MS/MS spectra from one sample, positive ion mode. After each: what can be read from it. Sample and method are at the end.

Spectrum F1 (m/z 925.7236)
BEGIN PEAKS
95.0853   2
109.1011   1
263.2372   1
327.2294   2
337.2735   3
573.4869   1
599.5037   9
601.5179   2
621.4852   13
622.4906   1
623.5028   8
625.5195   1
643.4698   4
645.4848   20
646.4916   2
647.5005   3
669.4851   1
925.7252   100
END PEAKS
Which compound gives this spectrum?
Likely formula C59H98O6 ([M+Na]+, ion C59H98NaO6+). Class: Glycerolipids. RT 1603 s.
Peak assignments: m/z 95.0853 C7H11+ | m/z 109.1011 C8H13+ | m/z 263.2372 C18H31O+ | m/z 327.2294 C20H32NaO2+ | m/z 337.2735 C21H37O3+ | m/z 599.5037 C39H67O4+ | m/z 625.5195 C41H69O4+ | m/z 669.4851 C43H66NaO4+ | m/z 925.7252 precursor

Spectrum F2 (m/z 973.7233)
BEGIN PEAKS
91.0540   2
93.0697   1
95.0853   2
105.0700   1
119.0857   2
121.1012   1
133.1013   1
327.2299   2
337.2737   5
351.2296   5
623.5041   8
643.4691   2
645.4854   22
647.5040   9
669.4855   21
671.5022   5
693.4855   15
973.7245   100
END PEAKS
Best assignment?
Likely formula C63H98O6 ([M+Na]+, ion C63H98NaO6+). Class: Glycerolipids. RT 1580 s.
Peak assignments: m/z 91.0540 C7H7+ | m/z 93.0697 C7H9+ | m/z 95.0853 C7H11+ | m/z 105.0700 C8H9+ | m/z 119.0857 C9H11+ | m/z 121.1012 C9H13+ | m/z 133.1013 C10H13+ | m/z 327.2299 C20H32NaO2+ | m/z 337.2737 C21H37O3+ | m/z 351.2296 C22H32NaO2+ | m/z 623.5041 C41H67O4+ | m/z 647.5040 C43H67O4+ | m/z 973.7245 precursor

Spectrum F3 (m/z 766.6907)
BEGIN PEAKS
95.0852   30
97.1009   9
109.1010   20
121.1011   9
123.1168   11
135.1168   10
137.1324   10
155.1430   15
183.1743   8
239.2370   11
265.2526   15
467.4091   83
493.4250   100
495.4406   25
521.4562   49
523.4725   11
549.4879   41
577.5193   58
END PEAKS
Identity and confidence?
triacylglycerol; TG 44:1; C47H88O6; [M+NH4]+. RT 1596 s.
Peak assignments: m/z 95.0852 C7H11+ | m/z 97.1009 C7H13+ | m/z 109.1010 C8H13+ | m/z 121.1011 C9H13+ | m/z 123.1168 C9H15+ | m/z 135.1168 C10H15+ | m/z 137.1324 C10H17+ | m/z 155.1430 C10H19O+ | m/z 183.1743 C12H23O+ | m/z 239.2370 C16H31O+ | m/z 265.2526 C18H33O+ | m/z 467.4091 C29H55O4+ | m/z 493.4250 C31H57O4+ | m/z 495.4406 C31H59O4+ | m/z 521.4562 C33H61O4+ | m/z 523.4725 C33H63O4+ | m/z 549.4879 C35H65O4+ | m/z 577.5193 C37H69O4+ (loss of C10H23NO2)

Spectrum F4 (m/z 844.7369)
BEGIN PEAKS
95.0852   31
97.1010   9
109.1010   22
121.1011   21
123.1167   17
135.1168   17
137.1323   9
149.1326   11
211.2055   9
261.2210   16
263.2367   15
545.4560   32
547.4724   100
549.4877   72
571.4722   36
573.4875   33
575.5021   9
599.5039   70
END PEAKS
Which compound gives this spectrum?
triacylglycerol; TG 50:4; C53H94O6; [M+NH4]+. RT 1611 s.
Peak assignments: m/z 95.0852 C7H11+ | m/z 97.1010 C7H13+ | m/z 109.1010 C8H13+ | m/z 121.1011 C9H13+ | m/z 123.1167 C9H15+ | m/z 135.1168 C10H15+ | m/z 137.1323 C10H17+ | m/z 149.1326 C11H17+ | m/z 211.2055 C14H27O+ | m/z 261.2210 C18H29O+ | m/z 263.2367 C18H31O+ | m/z 545.4560 C35H61O4+ | m/z 547.4724 C35H63O4+ | m/z 549.4877 C35H65O4+ | m/z 571.4722 C37H63O4+ | m/z 573.4875 C37H65O4+ | m/z 575.5021 C37H67O4+ | m/z 599.5039 C39H67O4+

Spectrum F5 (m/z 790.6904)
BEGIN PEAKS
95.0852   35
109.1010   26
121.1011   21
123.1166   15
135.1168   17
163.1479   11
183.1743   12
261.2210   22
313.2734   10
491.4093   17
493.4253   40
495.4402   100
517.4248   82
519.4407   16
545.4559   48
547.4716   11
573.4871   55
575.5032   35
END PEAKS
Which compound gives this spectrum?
Lipid: TG 46:3 (C49H88O6, [M+NH4]+). RT 1575 s.
Peak assignments: m/z 95.0852 C7H11+ | m/z 109.1010 C8H13+ | m/z 121.1011 C9H13+ | m/z 123.1166 C9H15+ | m/z 135.1168 C10H15+ | m/z 163.1479 C12H19+ | m/z 183.1743 C12H23O+ | m/z 261.2210 C18H29O+ | m/z 313.2734 C19H37O3+ | m/z 491.4093 C31H55O4+ | m/z 493.4253 C31H57O4+ | m/z 495.4402 C31H59O4+ | m/z 517.4248 C33H57O4+ | m/z 519.4407 C33H59O4+ | m/z 545.4559 C35H61O4+ | m/z 547.4716 C35H63O4+ | m/z 573.4871 C37H65O4+ | m/z 575.5032 C37H67O4+

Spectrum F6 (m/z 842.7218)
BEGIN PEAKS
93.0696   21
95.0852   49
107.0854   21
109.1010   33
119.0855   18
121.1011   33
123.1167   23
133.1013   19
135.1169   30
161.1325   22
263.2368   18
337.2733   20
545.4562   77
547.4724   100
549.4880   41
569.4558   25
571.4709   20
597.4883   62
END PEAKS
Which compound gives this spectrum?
[M+NH4]+ of TG 50:5, C53H92O6 (rule-based lipid annotation). Sum composition; the individual chains are not resolved. RT 1587 s.
Peak assignments: m/z 93.0696 C7H9+ | m/z 95.0852 C7H11+ | m/z 107.0854 C8H11+ | m/z 109.1010 C8H13+ | m/z 119.0855 C9H11+ | m/z 121.1011 C9H13+ | m/z 123.1167 C9H15+ | m/z 133.1013 C10H13+ | m/z 135.1169 C10H15+ | m/z 161.1325 C12H17+ | m/z 263.2368 C18H31O+ | m/z 337.2733 C21H37O3+ | m/z 545.4562 C35H61O4+ | m/z 547.4724 C35H63O4+ | m/z 549.4880 C35H65O4+ | m/z 569.4558 C37H61O4+ | m/z 571.4709 C37H63O4+ | m/z 597.4883 C39H65O4+

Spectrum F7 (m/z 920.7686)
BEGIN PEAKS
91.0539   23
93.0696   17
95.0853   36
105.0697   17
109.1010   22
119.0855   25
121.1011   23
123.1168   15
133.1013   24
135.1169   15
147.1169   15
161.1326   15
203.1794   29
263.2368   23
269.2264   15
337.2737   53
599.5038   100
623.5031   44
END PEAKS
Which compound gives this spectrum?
Lipid: TG 56:8 (C59H98O6, [M+NH4]+). RT 1601 s.
Peak assignments: m/z 91.0539 C7H7+ | m/z 93.0696 C7H9+ | m/z 95.0853 C7H11+ | m/z 105.0697 C8H9+ | m/z 109.1010 C8H13+ | m/z 119.0855 C9H11+ | m/z 121.1011 C9H13+ | m/z 123.1168 C9H15+ | m/z 133.1013 C10H13+ | m/z 135.1169 C10H15+ | m/z 147.1169 C11H15+ | m/z 161.1326 C12H17+ | m/z 203.1794 C15H23+ | m/z 263.2368 C18H31O+ | m/z 269.2264 C20H29+ | m/z 337.2737 C21H37O3+ | m/z 599.5038 C39H67O4+ | m/z 623.5031 C41H67O4+

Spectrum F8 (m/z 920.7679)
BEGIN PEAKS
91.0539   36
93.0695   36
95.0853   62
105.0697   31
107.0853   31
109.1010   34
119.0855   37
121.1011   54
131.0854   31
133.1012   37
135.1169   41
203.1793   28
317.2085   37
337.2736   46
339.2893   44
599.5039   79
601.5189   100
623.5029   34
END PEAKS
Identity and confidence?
[M+NH4]+ of TG 56:8, C59H98O6 (rule-based lipid annotation). Sum composition; the individual chains are not resolved. RT 1609 s.
Peak assignments: m/z 91.0539 C7H7+ | m/z 93.0695 C7H9+ | m/z 95.0853 C7H11+ | m/z 105.0697 C8H9+ | m/z 107.0853 C8H11+ | m/z 109.1010 C8H13+ | m/z 119.0855 C9H11+ | m/z 121.1011 C9H13+ | m/z 131.0854 C10H11+ | m/z 133.1012 C10H13+ | m/z 135.1169 C10H15+ | m/z 203.1793 C15H23+ | m/z 337.2736 C21H37O3+ | m/z 339.2893 C21H39O3+ | m/z 599.5039 C39H67O4+ | m/z 601.5189 C39H69O4+ | m/z 623.5029 C41H67O4+

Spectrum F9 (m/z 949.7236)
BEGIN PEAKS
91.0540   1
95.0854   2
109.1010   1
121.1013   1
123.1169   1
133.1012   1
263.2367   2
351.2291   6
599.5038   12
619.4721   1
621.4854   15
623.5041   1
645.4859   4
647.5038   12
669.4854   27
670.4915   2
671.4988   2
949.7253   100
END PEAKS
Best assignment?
Tentative composition C61H98NaO6+. RT 1589 s.
Peak assignments: m/z 91.0540 C7H7+ | m/z 95.0854 C7H11+ | m/z 109.1010 C8H13+ | m/z 121.1013 C9H13+ | m/z 123.1169 C9H15+ | m/z 263.2367 C18H31O+ | m/z 351.2291 C22H32NaO2+ | m/z 599.5038 C39H67O4+ | m/z 619.4721 C41H63O4+ | m/z 623.5041 C41H67O4+ | m/z 647.5038 C43H67O4+ | m/z 671.4988 C43H68NaO4+ | m/z 949.7253 precursor

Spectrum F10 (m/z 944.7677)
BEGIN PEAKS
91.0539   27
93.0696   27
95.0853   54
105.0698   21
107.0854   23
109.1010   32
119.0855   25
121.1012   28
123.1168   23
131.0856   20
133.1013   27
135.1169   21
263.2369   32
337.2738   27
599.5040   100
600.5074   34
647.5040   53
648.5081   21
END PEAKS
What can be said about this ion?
Lipid: TG 58:10 (C61H98O6, [M+NH4]+). RT 1588 s.
Peak assignments: m/z 91.0539 C7H7+ | m/z 93.0696 C7H9+ | m/z 95.0853 C7H11+ | m/z 105.0698 C8H9+ | m/z 107.0854 C8H11+ | m/z 109.1010 C8H13+ | m/z 119.0855 C9H11+ | m/z 121.1012 C9H13+ | m/z 123.1168 C9H15+ | m/z 131.0856 C10H11+ | m/z 133.1013 C10H13+ | m/z 135.1169 C10H15+ | m/z 263.2369 C18H31O+ | m/z 337.2738 C21H37O3+ | m/z 599.5040 C39H67O4+ | m/z 647.5040 C43H67O4+

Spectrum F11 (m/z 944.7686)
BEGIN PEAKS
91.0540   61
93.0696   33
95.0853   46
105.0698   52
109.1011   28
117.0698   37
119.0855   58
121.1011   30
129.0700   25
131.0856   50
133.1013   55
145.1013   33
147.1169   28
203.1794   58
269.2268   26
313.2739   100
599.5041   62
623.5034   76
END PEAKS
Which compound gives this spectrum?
triacylglycerol; TG 58:10; C61H98O6; [M+NH4]+. RT 1608 s.
Peak assignments: m/z 91.0540 C7H7+ | m/z 93.0696 C7H9+ | m/z 95.0853 C7H11+ | m/z 105.0698 C8H9+ | m/z 109.1011 C8H13+ | m/z 117.0698 C9H9+ | m/z 119.0855 C9H11+ | m/z 121.1011 C9H13+ | m/z 129.0700 C10H9+ | m/z 131.0856 C10H11+ | m/z 133.1013 C10H13+ | m/z 145.1013 C11H13+ | m/z 147.1169 C11H15+ | m/z 203.1794 C15H23+ | m/z 269.2268 C20H29+ | m/z 313.2739 C19H37O3+ | m/z 599.5041 C39H67O4+ | m/z 623.5034 C41H67O4+

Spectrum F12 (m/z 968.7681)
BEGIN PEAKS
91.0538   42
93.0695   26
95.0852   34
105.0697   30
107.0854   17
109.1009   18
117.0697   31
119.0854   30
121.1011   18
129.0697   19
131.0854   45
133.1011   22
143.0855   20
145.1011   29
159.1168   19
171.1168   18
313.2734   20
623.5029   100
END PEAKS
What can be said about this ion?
Lipid: TG 60:12 (C63H98O6, [M+NH4]+). RT 1597 s.
Peak assignments: m/z 91.0538 C7H7+ | m/z 93.0695 C7H9+ | m/z 95.0852 C7H11+ | m/z 105.0697 C8H9+ | m/z 107.0854 C8H11+ | m/z 109.1009 C8H13+ | m/z 117.0697 C9H9+ | m/z 119.0854 C9H11+ | m/z 121.1011 C9H13+ | m/z 129.0697 C10H9+ | m/z 131.0854 C10H11+ | m/z 133.1011 C10H13+ | m/z 143.0855 C11H11+ | m/z 145.1011 C11H13+ | m/z 159.1168 C12H15+ | m/z 171.1168 C13H15+ | m/z 313.2734 C19H37O3+ | m/z 623.5029 C41H67O4+

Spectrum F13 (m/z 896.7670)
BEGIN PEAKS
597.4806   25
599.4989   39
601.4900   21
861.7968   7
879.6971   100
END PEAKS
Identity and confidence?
triacylglycerol; TG 54:6; C57H98O6; [M+NH4]+. RT 1614 s.

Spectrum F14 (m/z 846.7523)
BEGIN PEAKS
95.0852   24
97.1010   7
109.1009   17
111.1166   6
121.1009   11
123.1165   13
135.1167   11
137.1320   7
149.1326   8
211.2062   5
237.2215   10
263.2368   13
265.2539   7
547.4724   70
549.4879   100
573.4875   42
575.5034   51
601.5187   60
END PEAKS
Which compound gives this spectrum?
[M+NH4]+ of TG 50:3, C53H96O6 (rule-based lipid annotation). RT 1631 s.
Peak assignments: m/z 95.0852 C7H11+ | m/z 97.1010 C7H13+ | m/z 109.1009 C8H13+ | m/z 111.1166 C8H15+ | m/z 121.1009 C9H13+ | m/z 123.1165 C9H15+ | m/z 135.1167 C10H15+ | m/z 137.1320 C10H17+ | m/z 149.1326 C11H17+ | m/z 211.2062 C14H27O+ | m/z 237.2215 C16H29O+ | m/z 263.2368 C18H31O+ | m/z 547.4724 C35H63O4+ | m/z 549.4879 C35H65O4+ | m/z 573.4875 C37H65O4+ | m/z 575.5034 C37H67O4+ | m/z 601.5187 C39H69O4+

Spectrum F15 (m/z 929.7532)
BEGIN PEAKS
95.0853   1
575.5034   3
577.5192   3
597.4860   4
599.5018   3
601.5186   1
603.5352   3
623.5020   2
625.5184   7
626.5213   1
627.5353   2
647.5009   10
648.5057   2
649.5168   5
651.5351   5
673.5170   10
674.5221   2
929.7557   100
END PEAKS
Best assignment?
Tentative composition C59H102NaO6+. RT 1651 s.
Peak assignments: m/z 95.0853 C7H11+ | m/z 575.5034 C37H67O4+ | m/z 577.5192 C37H69O4+ | m/z 603.5352 C39H71O4+ | m/z 627.5353 C41H71O4+ | m/z 651.5351 C43H71O4+ | m/z 673.5170 C43H70NaO4+ | m/z 929.7557 precursor

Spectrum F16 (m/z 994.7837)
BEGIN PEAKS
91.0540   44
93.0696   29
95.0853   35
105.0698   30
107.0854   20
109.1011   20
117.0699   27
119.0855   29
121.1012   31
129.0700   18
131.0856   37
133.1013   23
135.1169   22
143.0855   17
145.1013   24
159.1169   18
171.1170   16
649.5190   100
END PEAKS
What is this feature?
Level 3: TG 62:13 | C65H100O6 | [M+NH4]+. RT 1595 s.
Peak assignments: m/z 91.0540 C7H7+ | m/z 93.0696 C7H9+ | m/z 95.0853 C7H11+ | m/z 105.0698 C8H9+ | m/z 107.0854 C8H11+ | m/z 109.1011 C8H13+ | m/z 117.0699 C9H9+ | m/z 119.0855 C9H11+ | m/z 121.1012 C9H13+ | m/z 129.0700 C10H9+ | m/z 131.0856 C10H11+ | m/z 133.1013 C10H13+ | m/z 135.1169 C10H15+ | m/z 143.0855 C11H11+ | m/z 145.1013 C11H13+ | m/z 159.1169 C12H15+ | m/z 171.1170 C13H15+ | m/z 649.5190 C43H69O4+

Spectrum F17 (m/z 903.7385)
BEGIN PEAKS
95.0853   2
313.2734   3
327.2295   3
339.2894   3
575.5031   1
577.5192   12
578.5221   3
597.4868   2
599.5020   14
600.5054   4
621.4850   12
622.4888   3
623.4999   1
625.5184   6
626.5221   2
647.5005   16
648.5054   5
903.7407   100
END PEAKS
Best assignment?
Likely formula C57H100O6 ([M+Na]+, ion C57H100NaO6+). Class: Glycerolipids. RT 1653 s.
Peak assignments: m/z 95.0853 C7H11+ | m/z 313.2734 C19H37O3+ | m/z 327.2295 C20H32NaO2+ | m/z 339.2894 C21H39O3+ | m/z 577.5192 C37H69O4+ | m/z 623.4999 C39H68NaO4+ | m/z 647.5005 C41H68NaO4+ | m/z 903.7407 precursor

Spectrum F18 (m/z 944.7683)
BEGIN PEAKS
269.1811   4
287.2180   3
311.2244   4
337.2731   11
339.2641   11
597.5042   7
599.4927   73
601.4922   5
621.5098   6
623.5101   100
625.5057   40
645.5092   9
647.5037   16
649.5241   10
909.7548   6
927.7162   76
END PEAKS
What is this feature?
The ion is C61H102NO6+. Class: Glycerolipids. RT 1596 s.
Peak assignments: m/z 337.2731 C21H37O3+ | m/z 597.5042 C43H65O+ | m/z 599.4927 C38H65NO4+• | m/z 621.5098 C38H69O6+ | m/z 623.5101 C37H69NO6+• | m/z 625.5057 C40H67NO4+• | m/z 645.5092 C40H69O6+ | m/z 647.5037 C43H67O4+

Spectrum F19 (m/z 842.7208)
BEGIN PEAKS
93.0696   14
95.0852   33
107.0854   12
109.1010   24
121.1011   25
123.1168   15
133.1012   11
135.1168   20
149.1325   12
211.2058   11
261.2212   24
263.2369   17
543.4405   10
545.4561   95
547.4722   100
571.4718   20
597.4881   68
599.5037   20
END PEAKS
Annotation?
Lipid: TG 50:5 (C53H92O6, [M+NH4]+). RT 1577 s.
Peak assignments: m/z 93.0696 C7H9+ | m/z 95.0852 C7H11+ | m/z 107.0854 C8H11+ | m/z 109.1010 C8H13+ | m/z 121.1011 C9H13+ | m/z 123.1168 C9H15+ | m/z 133.1012 C10H13+ | m/z 135.1168 C10H15+ | m/z 149.1325 C11H17+ | m/z 211.2058 C14H27O+ | m/z 261.2212 C18H29O+ | m/z 263.2369 C18H31O+ | m/z 543.4405 C35H59O4+ | m/z 545.4561 C35H61O4+ | m/z 547.4722 C35H63O4+ | m/z 571.4718 C37H63O4+ | m/z 597.4881 C39H65O4+ | m/z 599.5037 C39H67O4+

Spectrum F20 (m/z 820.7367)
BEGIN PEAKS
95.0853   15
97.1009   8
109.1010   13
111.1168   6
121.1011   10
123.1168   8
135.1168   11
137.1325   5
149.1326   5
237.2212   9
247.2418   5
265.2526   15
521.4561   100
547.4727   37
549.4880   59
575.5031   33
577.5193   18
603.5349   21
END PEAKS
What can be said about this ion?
Level 3: TG 48:2 | C51H94O6 | [M+NH4]+. RT 1628 s.
Peak assignments: m/z 95.0853 C7H11+ | m/z 97.1009 C7H13+ | m/z 109.1010 C8H13+ | m/z 111.1168 C8H15+ | m/z 121.1011 C9H13+ | m/z 123.1168 C9H15+ | m/z 135.1168 C10H15+ | m/z 137.1325 C10H17+ | m/z 149.1326 C11H17+ | m/z 237.2212 C16H29O+ | m/z 247.2418 C18H31+ | m/z 265.2526 C18H33O+ | m/z 521.4561 C33H61O4+ | m/z 547.4727 C35H63O4+ | m/z 549.4880 C35H65O4+ | m/z 575.5031 C37H67O4+ | m/z 577.5193 C37H69O4+ | m/z 603.5349 C39H71O4+

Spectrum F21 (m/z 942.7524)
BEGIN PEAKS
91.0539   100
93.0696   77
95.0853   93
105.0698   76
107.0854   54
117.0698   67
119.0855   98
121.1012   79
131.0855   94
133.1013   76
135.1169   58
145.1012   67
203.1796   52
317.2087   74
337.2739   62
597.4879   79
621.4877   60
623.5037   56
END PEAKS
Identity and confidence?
[M+NH4]+ of TG 58:11, C61H96O6 (rule-based lipid annotation). RT 1574 s.
Peak assignments: m/z 91.0539 C7H7+ | m/z 93.0696 C7H9+ | m/z 95.0853 C7H11+ | m/z 105.0698 C8H9+ | m/z 107.0854 C8H11+ | m/z 117.0698 C9H9+ | m/z 119.0855 C9H11+ | m/z 121.1012 C9H13+ | m/z 131.0855 C10H11+ | m/z 133.1013 C10H13+ | m/z 135.1169 C10H15+ | m/z 145.1012 C11H13+ | m/z 203.1796 C15H23+ | m/z 337.2739 C21H37O3+ | m/z 597.4879 C39H65O4+ | m/z 621.4877 C41H65O4+ | m/z 623.5037 C41H67O4+

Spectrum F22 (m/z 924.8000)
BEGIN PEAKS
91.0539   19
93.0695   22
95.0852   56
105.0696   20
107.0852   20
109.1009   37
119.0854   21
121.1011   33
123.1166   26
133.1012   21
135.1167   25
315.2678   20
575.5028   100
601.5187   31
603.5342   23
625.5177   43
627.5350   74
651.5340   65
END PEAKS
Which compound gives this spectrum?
[M+NH4]+ of TG 56:6, C59H102O6 (rule-based lipid annotation). RT 1649 s.
Peak assignments: m/z 91.0539 C7H7+ | m/z 93.0695 C7H9+ | m/z 95.0852 C7H11+ | m/z 105.0696 C8H9+ | m/z 107.0852 C8H11+ | m/z 109.1009 C8H13+ | m/z 119.0854 C9H11+ | m/z 121.1011 C9H13+ | m/z 123.1166 C9H15+ | m/z 133.1012 C10H13+ | m/z 135.1167 C10H15+ | m/z 315.2678 C22H35O+ | m/z 575.5028 C37H67O4+ | m/z 601.5187 C39H69O4+ | m/z 603.5342 C39H71O4+ | m/z 625.5177 C41H69O4+ | m/z 627.5350 C41H71O4+ | m/z 651.5340 C43H71O4+

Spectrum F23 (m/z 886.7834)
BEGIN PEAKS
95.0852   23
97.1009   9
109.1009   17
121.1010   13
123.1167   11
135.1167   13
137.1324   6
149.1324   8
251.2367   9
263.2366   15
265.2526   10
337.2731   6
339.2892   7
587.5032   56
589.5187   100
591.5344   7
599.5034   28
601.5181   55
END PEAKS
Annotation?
triacylglycerol; TG 53:4; C56H100O6; [M+NH4]+. RT 1649 s.
Peak assignments: m/z 95.0852 C7H11+ | m/z 97.1009 C7H13+ | m/z 109.1009 C8H13+ | m/z 121.1010 C9H13+ | m/z 123.1167 C9H15+ | m/z 135.1167 C10H15+ | m/z 137.1324 C10H17+ | m/z 149.1324 C11H17+ | m/z 251.2367 C17H31O+ | m/z 263.2366 C18H31O+ | m/z 265.2526 C18H33O+ | m/z 337.2731 C21H37O3+ | m/z 339.2892 C21H39O3+ | m/z 587.5032 C38H67O4+ | m/z 589.5187 C38H69O4+ | m/z 591.5344 C38H71O4+ | m/z 599.5034 C39H67O4+ | m/z 601.5181 C39H69O4+

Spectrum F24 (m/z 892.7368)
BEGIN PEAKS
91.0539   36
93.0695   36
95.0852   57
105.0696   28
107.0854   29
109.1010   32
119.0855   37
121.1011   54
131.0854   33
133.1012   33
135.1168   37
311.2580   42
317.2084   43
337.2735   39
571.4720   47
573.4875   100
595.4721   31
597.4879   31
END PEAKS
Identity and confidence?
triacylglycerol; TG 54:8; C57H94O6; [M+NH4]+. RT 1575 s.
Peak assignments: m/z 91.0539 C7H7+ | m/z 93.0695 C7H9+ | m/z 95.0852 C7H11+ | m/z 105.0696 C8H9+ | m/z 107.0854 C8H11+ | m/z 109.1010 C8H13+ | m/z 119.0855 C9H11+ | m/z 121.1011 C9H13+ | m/z 131.0854 C10H11+ | m/z 133.1012 C10H13+ | m/z 135.1168 C10H15+ | m/z 311.2580 C19H35O3+ | m/z 337.2735 C21H37O3+ | m/z 571.4720 C37H63O4+ | m/z 573.4875 C37H65O4+ | m/z 595.4721 C39H63O4+ | m/z 597.4879 C39H65O4+

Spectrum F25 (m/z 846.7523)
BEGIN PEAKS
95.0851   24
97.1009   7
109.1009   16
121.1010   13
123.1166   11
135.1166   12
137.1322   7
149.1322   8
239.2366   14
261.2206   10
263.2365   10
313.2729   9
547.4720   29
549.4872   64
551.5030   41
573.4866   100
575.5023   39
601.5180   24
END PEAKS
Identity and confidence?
Level 3: TG 50:3 | C53H96O6 | [M+NH4]+. RT 1640 s.
Peak assignments: m/z 95.0851 C7H11+ | m/z 97.1009 C7H13+ | m/z 109.1009 C8H13+ | m/z 121.1010 C9H13+ | m/z 123.1166 C9H15+ | m/z 135.1166 C10H15+ | m/z 137.1322 C10H17+ | m/z 149.1322 C11H17+ | m/z 239.2366 C16H31O+ | m/z 261.2206 C18H29O+ | m/z 263.2365 C18H31O+ | m/z 313.2729 C19H37O3+ | m/z 547.4720 C35H63O4+ | m/z 549.4872 C35H65O4+ | m/z 551.5030 C35H67O4+ | m/z 573.4866 C37H65O4+ | m/z 575.5023 C37H67O4+ | m/z 601.5180 C39H69O4+

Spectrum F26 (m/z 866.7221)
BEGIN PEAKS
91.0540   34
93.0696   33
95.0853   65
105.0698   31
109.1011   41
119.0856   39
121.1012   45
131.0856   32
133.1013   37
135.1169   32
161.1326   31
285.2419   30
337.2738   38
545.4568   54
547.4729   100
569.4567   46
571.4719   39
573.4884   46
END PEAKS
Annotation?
triacylglycerol; TG 52:7; C55H92O6; [M+NH4]+. RT 1568 s.
Peak assignments: m/z 91.0540 C7H7+ | m/z 93.0696 C7H9+ | m/z 95.0853 C7H11+ | m/z 105.0698 C8H9+ | m/z 109.1011 C8H13+ | m/z 119.0856 C9H11+ | m/z 121.1012 C9H13+ | m/z 131.0856 C10H11+ | m/z 133.1013 C10H13+ | m/z 135.1169 C10H15+ | m/z 161.1326 C12H17+ | m/z 285.2419 C17H33O3+ | m/z 337.2738 C21H37O3+ | m/z 545.4568 C35H61O4+ | m/z 547.4729 C35H63O4+ | m/z 569.4567 C37H61O4+ | m/z 571.4719 C37H63O4+ | m/z 573.4884 C37H65O4+

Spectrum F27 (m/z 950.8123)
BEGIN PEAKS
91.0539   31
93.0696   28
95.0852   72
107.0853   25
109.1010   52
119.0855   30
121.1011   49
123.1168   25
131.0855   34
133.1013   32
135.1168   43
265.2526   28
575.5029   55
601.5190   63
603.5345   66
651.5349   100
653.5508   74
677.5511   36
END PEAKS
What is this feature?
[M+NH4]+ of TG 58:7, C61H104O6 (rule-based lipid annotation). Only the total of carbons and double bonds is known. RT 1652 s.
Peak assignments: m/z 91.0539 C7H7+ | m/z 93.0696 C7H9+ | m/z 95.0852 C7H11+ | m/z 107.0853 C8H11+ | m/z 109.1010 C8H13+ | m/z 119.0855 C9H11+ | m/z 121.1011 C9H13+ | m/z 123.1168 C9H15+ | m/z 131.0855 C10H11+ | m/z 133.1013 C10H13+ | m/z 135.1168 C10H15+ | m/z 265.2526 C18H33O+ | m/z 575.5029 C37H67O4+ | m/z 601.5190 C39H69O4+ | m/z 603.5345 C39H71O4+ | m/z 651.5349 C43H71O4+ | m/z 653.5508 C43H73O4+ | m/z 677.5511 C45H73O4+

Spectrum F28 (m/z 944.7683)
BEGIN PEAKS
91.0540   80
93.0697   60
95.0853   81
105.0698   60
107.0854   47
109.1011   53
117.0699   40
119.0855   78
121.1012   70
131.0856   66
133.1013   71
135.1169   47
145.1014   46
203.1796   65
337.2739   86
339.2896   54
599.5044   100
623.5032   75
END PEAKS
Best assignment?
The ion is C61H102NO6+. RT 1596 s.
Peak assignments: m/z 91.0540 C7H7+ | m/z 93.0697 C7H9+ | m/z 95.0853 C7H11+ | m/z 105.0698 C8H9+ | m/z 107.0854 C8H11+ | m/z 109.1011 C8H13+ | m/z 117.0699 C9H9+ | m/z 119.0855 C9H11+ | m/z 121.1012 C9H13+ | m/z 131.0856 C10H11+ | m/z 133.1013 C10H13+ | m/z 135.1169 C10H15+ | m/z 145.1014 C11H13+ | m/z 203.1796 C15H23+ | m/z 337.2739 C21H37O3+ | m/z 339.2896 C21H39O3+ | m/z 599.5044 C39H67O4+ | m/z 623.5032 C41H67O4+

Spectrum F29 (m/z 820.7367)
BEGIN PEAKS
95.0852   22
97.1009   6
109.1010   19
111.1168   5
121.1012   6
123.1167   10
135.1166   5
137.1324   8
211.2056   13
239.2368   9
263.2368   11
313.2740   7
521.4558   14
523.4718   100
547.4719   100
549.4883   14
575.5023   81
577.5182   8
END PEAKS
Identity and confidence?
triacylglycerol; TG 48:2; C51H94O6; [M+NH4]+. RT 1638 s.
Peak assignments: m/z 95.0852 C7H11+ | m/z 97.1009 C7H13+ | m/z 109.1010 C8H13+ | m/z 111.1168 C8H15+ | m/z 121.1012 C9H13+ | m/z 123.1167 C9H15+ | m/z 135.1166 C10H15+ | m/z 137.1324 C10H17+ | m/z 211.2056 C14H27O+ | m/z 239.2368 C16H31O+ | m/z 263.2368 C18H31O+ | m/z 313.2740 C19H37O3+ | m/z 521.4558 C33H61O4+ | m/z 523.4718 C33H63O4+ | m/z 547.4719 C35H63O4+ | m/z 549.4883 C35H65O4+ | m/z 575.5023 C37H67O4+ | m/z 577.5182 C37H69O4+

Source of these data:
Sample origin: Homo sapiens
Instrument: LTQ Velos ETD
Clinical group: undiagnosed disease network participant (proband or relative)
Method: LC-MS/MS lipidomics, positive mode
Material: blood plasma
Title: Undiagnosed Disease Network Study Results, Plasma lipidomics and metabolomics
